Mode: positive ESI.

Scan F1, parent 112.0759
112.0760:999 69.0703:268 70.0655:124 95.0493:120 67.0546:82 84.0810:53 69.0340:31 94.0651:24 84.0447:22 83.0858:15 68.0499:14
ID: Composition C6H10NO+; not identified further. Eluted at 1.2 min.
Annotated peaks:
  112.0760 C6H10NO+ (precursor)
  95.0493 C6H7O+ loss of NH3
  94.0651 C6H8N+ loss of H2O
  84.0810 C5H10N+ loss of CO
  84.0447 C4H6NO+ loss of C2H4
  70.0655 C4H8N+ loss of C2H2O
  69.0703 C5H9+ loss of HNCO
  69.0340 C4H5O+ loss of C2H5N
  68.0499 C4H6N+ loss of C2H4O
  67.0546 C5H7+ loss of CH3NO

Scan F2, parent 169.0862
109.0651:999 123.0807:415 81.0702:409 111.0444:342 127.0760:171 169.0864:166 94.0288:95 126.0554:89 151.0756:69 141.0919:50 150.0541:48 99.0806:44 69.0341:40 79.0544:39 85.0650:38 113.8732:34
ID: Composition C9H13O3+; not identified further. Eluted at 1.2 min.
Annotated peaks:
  169.0864 C9H13O3+ (precursor)
  151.0756 C9H11O2+ loss of H2O
  141.0919 C8H13O2+ loss of CO
  127.0760 C7H11O2+ loss of C2H2O
  111.0444 C6H7O2+ loss of C3H6O
  109.0651 C7H9O+ loss of C2H4O2
  99.0806 C6H11O+ loss of C3H2O2
  81.0702 C6H9+ loss of C3H4O3

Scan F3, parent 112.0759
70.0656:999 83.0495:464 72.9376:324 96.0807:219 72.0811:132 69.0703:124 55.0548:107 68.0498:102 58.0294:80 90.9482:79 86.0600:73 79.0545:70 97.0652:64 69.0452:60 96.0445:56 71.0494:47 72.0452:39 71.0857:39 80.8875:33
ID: Composition C6H10NO+; not identified further. Eluted at 1.3 min.
Annotated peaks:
  96.0445 C5H6NO+ loss of CH4
  86.0600 C4H8NO+ loss of C2H2
  83.0495 C5H7O+ loss of CH3N
  71.0494 C4H7O+ loss of C2H3N
  70.0656 C4H8N+ loss of C2H2O
  69.0703 C5H9+ loss of HNCO
  68.0498 C4H6N+ loss of C2H4O
  58.0294 C2H4NO+ loss of C4H6
  55.0548 C4H7+ loss of C2H3NO

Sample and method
Organism: Homo sapiens
Mass spectrometer: Q Exactive
Study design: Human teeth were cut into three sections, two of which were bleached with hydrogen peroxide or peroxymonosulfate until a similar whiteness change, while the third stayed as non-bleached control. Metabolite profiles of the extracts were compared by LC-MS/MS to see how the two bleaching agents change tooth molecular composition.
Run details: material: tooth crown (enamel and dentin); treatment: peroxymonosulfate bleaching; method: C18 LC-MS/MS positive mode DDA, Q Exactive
Data set: phase 3 300 human teeth samples
